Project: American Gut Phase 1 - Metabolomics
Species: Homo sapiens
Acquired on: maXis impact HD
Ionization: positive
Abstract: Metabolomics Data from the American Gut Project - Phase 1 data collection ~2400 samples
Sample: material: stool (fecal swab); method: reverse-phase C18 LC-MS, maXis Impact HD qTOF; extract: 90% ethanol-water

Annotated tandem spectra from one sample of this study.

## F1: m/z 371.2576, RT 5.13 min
145.027:44[C9H5O2+] 147.115:16 161.059:13[C10H9O2+] 177.054:100[C10H9O3+ (C14H26 lost)] 178.058:16 219.062:11 285.112:42 325.253:23[C23H33O+ (CH2O2 lost)] 369.134:35 371.257:30[precursor]
Annotation: The ion is C24H35O3+. Class: Steroids and steroid derivatives.

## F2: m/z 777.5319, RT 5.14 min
147.117:11[C11H15+] 325.253:51[C23H33O+] 326.254:11 353.248:26[C24H33O2+] 371.258:97[C24H35O3+] 372.262:27 389.267:100[C24H37O4+] 390.271:24 391.282:15[C24H39O4+] 411.251:11[C26H35O4+]
Annotation: The ion is C48H73O8+. Class: Steroids and steroid derivatives.

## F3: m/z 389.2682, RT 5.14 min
145.100:8[C11H13+] 147.117:15[C11H15+] 199.148:6[C15H19+ (C9H18O4 lost)] 325.252:39[C23H33O+ (CH2O2 + H2O lost)] 326.255:8 335.237:6[C24H31O+ (3 H2O lost)] 353.247:17[C24H33O2+ (2 H2O lost)] 371.258:100[C24H35O3+ (H2O lost)] 372.259:23 389.269:5[precursor]
Annotation: The ion is C24H37O4+. Class: Steroids and steroid derivatives.

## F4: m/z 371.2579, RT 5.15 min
145.028:38[C9H5O2+] 147.116:21[C11H15+] 177.053:100[C10H9O3+ (C14H26 lost)] 178.057:17 253.087:15 285.112:42 286.115:15 325.250:36[C23H33O+ (CH2O2 lost)] 369.132:30 371.259:42[precursor]
Annotation: The ion is C24H35O3+.

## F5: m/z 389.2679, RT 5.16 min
145.101:5[C11H13+] 147.117:13[C11H15+] 199.146:6 325.252:40[C23H33O+ (CH2O2 + H2O lost)] 326.255:7 335.235:7[C24H31O+ (3 H2O lost)] 353.247:13[C24H33O2+ (2 H2O lost)] 371.257:100[C24H35O3+ (H2O lost)] 372.261:22 389.267:7[precursor]
Annotation: The ion is C24H37O4+. Class: Steroids and steroid derivatives.

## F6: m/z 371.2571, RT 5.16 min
145.028:47[C9H5O2+] 145.102:18 147.117:18[C11H15+] 161.059:22[C10H9O2+] 177.054:100[C10H9O3+ (C14H26 lost)] 285.111:52 325.252:47[C23H33O+ (CH2O2 lost)] 353.247:19[C24H33O2+ (H2O lost)] 369.132:42 371.257:47[precursor]
Annotation: The ion is C24H35O3+. Class: Steroids and steroid derivatives.

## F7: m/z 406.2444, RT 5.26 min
93.067:8 107.085:14[C8H11+] 121.101:9[C9H13+] 149.132:100[C11H17+] 150.134:7 189.165:9 269.175:11[C15H25O4+ (C4H11NO4 lost)] 327.208:7 329.196:57[C17H29O6+ (C2H7NO2 lost)] 330.196:8
Annotation: C19H36NO8+; most likely C19H32O8 as [M+NH4]+. No structure assigned. Class: Carboxylic acids and derivatives.

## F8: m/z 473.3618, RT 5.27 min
173.131:19 201.162:24 387.154:23 405.161:27 425.340:26[C29H45O2+ (CH4O2 lost)] 437.339:100[C30H45O2+ (2 H2O lost)] 438.344:35 455.352:86[C30H47O3+ (H2O lost)] 456.356:26 473.359:54[precursor]
Annotation: The ion is C30H49O4+.

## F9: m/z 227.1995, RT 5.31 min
83.085:25[C6H11+ (C8H16O2 lost)] 111.116:23[C8H15+ (C6H12O2 lost)] 125.094:20 135.117:44 139.111:19[C9H15O+ (C5H12O lost)] 153.127:37[C10H17O+ (C4H10O lost)] 167.143:20[C11H19O+ (C3H8O lost)] 191.178:100[C14H23+ (2 H2O lost)] 209.189:63[C14H25O+ (H2O lost)] 227.202:44[precursor]
Annotation: The ion is C14H27O2+.

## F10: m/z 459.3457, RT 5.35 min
157.101:17[C12H13+] 171.120:22 213.162:33 249.184:39[C16H25O2+] 261.183:31[C17H25O2+ (C12H22O2 lost)] 315.230:23[C21H31O2+ (C8H16O2 lost)] 413.342:27[C28H45O2+ (CH2O2 lost)] 423.324:46[C29H43O2+ (2 H2O lost)] 441.334:53[C29H45O3+ (H2O lost)] 459.346:100[precursor]
Annotation: The ion is C29H47O4+.

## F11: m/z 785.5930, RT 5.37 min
247.166:4 339.266:6[C24H35O+] 355.263:7[C24H35O2+] 357.277:100[C24H37O2+] 358.281:31 373.273:6[C24H37O3+] 375.289:14[C24H39O3+] 376.292:5 783.576:5 785.591:7[precursor]
Annotation: The ion is C48H81O8+.
Candidates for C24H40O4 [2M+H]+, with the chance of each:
  Deoxycholic acid, CC(CCC(=O)O)C1CCC2C3CCC4CC(O)CCC4(C)C3CC(O)C12C: 30%
  ChenoDeoxyCholic acid, CC(CCC(=O)O)C1CCC2C3C(O)CC4CC(O)CCC4(C)C3CCC12C: 13%
  Hyodeoxycholic acid, CC(CCC(=O)O)C1CCC2C3CC(O)C4CC(O)CCC4(C)C3CCC12C: 5%
  CC(CCC(=O)O)C1CCC2C3CCC4CC(O)CCC4(C)C3C(O)CC12C: 4%
  1beta,3alpha-Dihydroxy-5beta-cholan-24-oic Acid, CC(CCC(=O)O)C1CCC2C3CCC4CC(O)CC(O)C4(C)C3CCC12C: 3%
  none of these: 45%

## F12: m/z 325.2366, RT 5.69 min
139.114:6 165.126:9[C11H17O+ (C8H16O3 lost)] 181.157:6 251.166:7 261.222:9[C18H29O+ (CH2O2 + H2O lost)] 279.234:9 289.215:41[C19H29O2+ (2 H2O lost)] 307.226:100[C19H31O3+ (H2O lost)] 308.231:11 325.232:10
Annotation: C19H33O4+; most likely C19H32O4 as [M+H]+. No structure assigned.

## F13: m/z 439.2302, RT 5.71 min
107.088:2 121.101:4[C9H13+] 177.162:5 199.170:3 259.167:5[C15H24NaO2+ (C6H12O6 lost)] 319.191:7[C19H27O4+ (C2H9NaO4 lost)] 379.209:12[C19H32NaO6+ (C2H4O2 lost)] 380.218:2 437.253:11 439.232:100[precursor]
Annotation: C21H36NaO8+; most likely C21H36O8 as [M+Na]+. No structure assigned. Class: Carboxylic acids and derivatives.

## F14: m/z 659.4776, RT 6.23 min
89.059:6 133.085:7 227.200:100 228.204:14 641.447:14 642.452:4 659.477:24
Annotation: No annotation.

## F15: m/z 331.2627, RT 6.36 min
91.053:12 95.085:10[C7H11+] 119.084:18 133.101:20[C10H13+ (C12H22O2 lost)] 147.113:11 159.119:9 161.129:15 227.200:77[C14H27O2+ (C8H8 lost)] 313.249:21 331.261:100[precursor]
Annotation: The ion is C22H35O2+.

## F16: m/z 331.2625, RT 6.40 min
81.066:7 95.085:7[C7H11+] 119.085:18[C9H11+] 131.085:9[C10H11+] 133.101:8[C10H13+ (C12H22O2 lost)] 147.117:7[C11H15+ (C11H20O2 lost)] 161.130:16 175.147:8[C13H19+ (C9H16O2 lost)] 313.251:18[C22H33O+ (H2O lost)] 331.262:100[precursor]
Annotation: The ion is C22H35O2+.

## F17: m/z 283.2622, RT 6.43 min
83.084:31[C6H11+] 85.101:29[C6H13+ (C12H22O2 lost)] 95.085:27[C7H11+ (C11H24O2 lost)] 121.100:28 135.116:30[C10H15+ (C8H20O2 lost)] 139.111:33[C9H15O+ (C9H20O lost)] 149.131:28[C11H17+ (C7H18O2 lost)] 153.126:28 247.241:80[C18H31+ (2 H2O lost)] 265.251:100[C18H33O+ (H2O lost)]
Annotation: The ion is C18H35O2+.

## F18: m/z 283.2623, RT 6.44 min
83.085:34[C6H11+] 85.100:32[C6H13+ (C12H22O2 lost)] 97.100:33[C7H13+ (C11H22O2 lost)] 121.100:30[C9H13+ (C9H22O2 lost)] 125.096:29[C8H13O+ (C10H22O lost)] 135.116:40[C10H15+ (C8H20O2 lost)] 149.131:34 153.127:32[C10H17O+ (C8H18O lost)] 247.241:89[C18H31+ (2 H2O lost)] 265.252:100[C18H33O+ (H2O lost)]
Annotation: The ion is C18H35O2+.

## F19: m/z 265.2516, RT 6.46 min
81.069:7[C6H9+ (C12H24O lost)] 83.085:10[C6H11+ (C12H22O lost)] 95.085:14[C7H11+ (C11H22O lost)] 111.116:8[C8H15+ (C10H18O lost)] 121.101:9[C9H13+ (C9H20O lost)] 135.116:12[C10H15+ (C8H18O lost)] 149.131:9[C11H17+ (C7H16O lost)] 247.241:36[C18H31+ (H2O lost)] 248.244:8 265.252:100[precursor]
Annotation: The ion is C18H33O+. Class: Fatty Acyls.

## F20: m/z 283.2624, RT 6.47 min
83.085:31[C6H11+] 85.100:33[C6H13+ (C12H22O2 lost)] 97.101:31[C7H13+ (C11H22O2 lost)] 125.095:28[C8H13O+ (C10H22O lost)] 135.116:34[C10H15+ (C8H20O2 lost)] 139.111:30[C9H15O+ (C9H20O lost)] 149.131:36[C11H17+ (C7H18O2 lost)] 153.126:34[C10H17O+ (C8H18O lost)] 247.241:83[C18H31+ (2 H2O lost)] 265.252:100[C18H33O+ (H2O lost)]
Annotation: The ion is C18H35O2+.
